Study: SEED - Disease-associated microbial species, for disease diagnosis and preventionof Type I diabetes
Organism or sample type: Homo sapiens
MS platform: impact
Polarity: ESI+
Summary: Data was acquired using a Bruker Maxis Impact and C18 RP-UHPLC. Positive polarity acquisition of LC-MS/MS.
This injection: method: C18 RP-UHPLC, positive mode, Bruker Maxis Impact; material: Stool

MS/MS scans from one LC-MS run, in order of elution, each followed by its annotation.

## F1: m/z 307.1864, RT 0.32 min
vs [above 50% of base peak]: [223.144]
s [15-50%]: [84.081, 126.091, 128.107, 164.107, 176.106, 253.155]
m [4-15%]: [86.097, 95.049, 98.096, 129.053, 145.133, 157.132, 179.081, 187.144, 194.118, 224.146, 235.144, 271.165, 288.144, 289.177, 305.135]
Peaks explained: 223.144 C12H19N2O2+, 126.091 C7H12NO+, 84.081 C5H10N+. Likely formula C13H26N2O6 ([M+H]+, ion C13H27N2O6+). Likely class: Organooxygen compounds.
Ranked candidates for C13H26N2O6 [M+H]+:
  CC(=O)NCCCCCNCC(=O)C(O)C(O)C(O)CO (in silico), p=18%
  CC(=O)NCCCCCNCC1(O)OC(CO)C(O)C1O (in silico), p=3%
  something else, p=79%

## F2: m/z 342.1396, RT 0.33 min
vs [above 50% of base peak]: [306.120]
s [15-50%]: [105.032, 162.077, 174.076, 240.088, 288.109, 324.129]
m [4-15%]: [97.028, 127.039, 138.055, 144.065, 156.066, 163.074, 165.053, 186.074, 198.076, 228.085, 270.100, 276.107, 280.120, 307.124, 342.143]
Assigned ions: 306.120 C12H20NO8+, 288.109 C12H18NO7+, 174.076 C7H12NO4+, 162.077 C6H12NO4+. Likely formula C12H23NO10 ([M+H]+, ion C12H24NO10+).

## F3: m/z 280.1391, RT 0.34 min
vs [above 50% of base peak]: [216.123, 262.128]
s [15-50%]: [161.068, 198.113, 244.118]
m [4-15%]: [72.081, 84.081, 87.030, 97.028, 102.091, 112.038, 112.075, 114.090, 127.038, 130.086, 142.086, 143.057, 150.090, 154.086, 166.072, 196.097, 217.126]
Main product ions: 262.128 C11H20NO6+, 216.123 C10H18NO4+. Likely formula C11H21NO7 ([M+H]+, ion C11H22NO7+). Likely class: Carboxylic acids and derivatives.
Ranked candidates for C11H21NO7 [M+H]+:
  CC(C)C(NCC(=O)C(O)C(O)C(O)CO)C(=O)O, p=22%
  N-(1-Deoxy-1-fructosyl)valine, CC(C)C(NCC1(O)OC(CO)C(O)C1O)C(=O)O, p=20%
  N-(1-deoxy-fructopyranos-1-yl)-valine betaine, CC(C)C(NCC1(O)OCC(O)C(O)C1O)C(=O)O, p=19%
  CC(C)C(NC(C=O)C(O)C(O)C(O)CO)C(=O)O, p=8%
  something else, p=31%

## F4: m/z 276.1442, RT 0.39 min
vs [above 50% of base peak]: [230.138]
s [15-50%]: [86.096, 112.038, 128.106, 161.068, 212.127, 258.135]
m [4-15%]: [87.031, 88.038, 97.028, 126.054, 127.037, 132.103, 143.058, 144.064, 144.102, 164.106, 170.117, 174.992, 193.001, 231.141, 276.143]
Peaks explained: 230.138 C11H20NO4+, 212.127 C11H18NO3+. Ion formula C12H22NO6+; adduct and structure open. Likely class: Carboxylic acids and derivatives.

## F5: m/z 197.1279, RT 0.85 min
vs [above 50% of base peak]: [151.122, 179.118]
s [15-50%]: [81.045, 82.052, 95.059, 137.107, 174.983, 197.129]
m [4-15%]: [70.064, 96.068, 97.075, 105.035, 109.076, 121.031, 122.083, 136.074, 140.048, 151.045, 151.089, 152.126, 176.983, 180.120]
Likely formula C10H16N2O2 ([M+H]+, ion C10H17N2O2+).
Ranked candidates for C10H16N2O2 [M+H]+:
  7-(1H-imidazol-2-yl)heptanoic acid, O=C(O)CCCCCCc1ncc[nH]1, p=15%
  7-(1H-imidazol-5-yl)heptanoic acid, O=C(O)CCCCCCc1cnc[nH]1, p=8%
  something else, p=77%

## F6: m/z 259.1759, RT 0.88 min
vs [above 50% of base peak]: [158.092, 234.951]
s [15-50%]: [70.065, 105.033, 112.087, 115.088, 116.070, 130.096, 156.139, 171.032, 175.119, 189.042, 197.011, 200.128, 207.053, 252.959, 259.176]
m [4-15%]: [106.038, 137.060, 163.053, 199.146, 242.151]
Fragments: 200.128 C10H18NO3+, 175.119 C6H15N4O2+, 158.092 C6H12N3O2+, 116.070 C5H10NO2+. Likely formula C11H22N4O3 ([M+H]+, ion C11H23N4O3+).

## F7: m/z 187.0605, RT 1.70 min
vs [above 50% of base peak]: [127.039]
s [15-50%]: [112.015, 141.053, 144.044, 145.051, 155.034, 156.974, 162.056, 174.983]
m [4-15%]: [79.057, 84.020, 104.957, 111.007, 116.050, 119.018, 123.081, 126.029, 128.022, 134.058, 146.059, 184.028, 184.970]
Peaks explained: 155.034 C7H7O4+, 141.053 C7H9O3+, 127.039 C6H7O3+. Likely formula C8H10O5 ([M+H]+, ion C8H11O5+).
Ranked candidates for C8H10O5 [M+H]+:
  COC1=CC(=O)C(OC)(OC)C1=O (in silico), p=9%
  COC1=CC(=O)C(O)C(OC)C1=O (in silico), p=3%
  something else, p=88%

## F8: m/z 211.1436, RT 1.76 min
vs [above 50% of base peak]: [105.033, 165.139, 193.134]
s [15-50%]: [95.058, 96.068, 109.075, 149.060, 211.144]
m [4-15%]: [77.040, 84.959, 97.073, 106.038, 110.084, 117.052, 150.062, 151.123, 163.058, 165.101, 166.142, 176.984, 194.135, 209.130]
Fragment formulas: 193.134 C11H17N2O+, 165.139 C10H17N2+, 105.033 C7H5O+. Likely formula C11H18N2O2 ([M+H]+, ion C11H19N2O2+).
Ranked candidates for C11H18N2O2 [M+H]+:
  8-(1H-imidazol-2-yl)octanoic acid, O=C(O)CCCCCCCc1ncc[nH]1, p=14%
  8-(1H-imidazol-5-yl)octanoic acid, O=C(O)CCCCCCCc1cnc[nH]1, p=7%
  7-(1-methylimidazol-2-yl)heptanoic acid, Cn1ccnc1CCCCCCC(=O)O, p=4%
  something else, p=75%
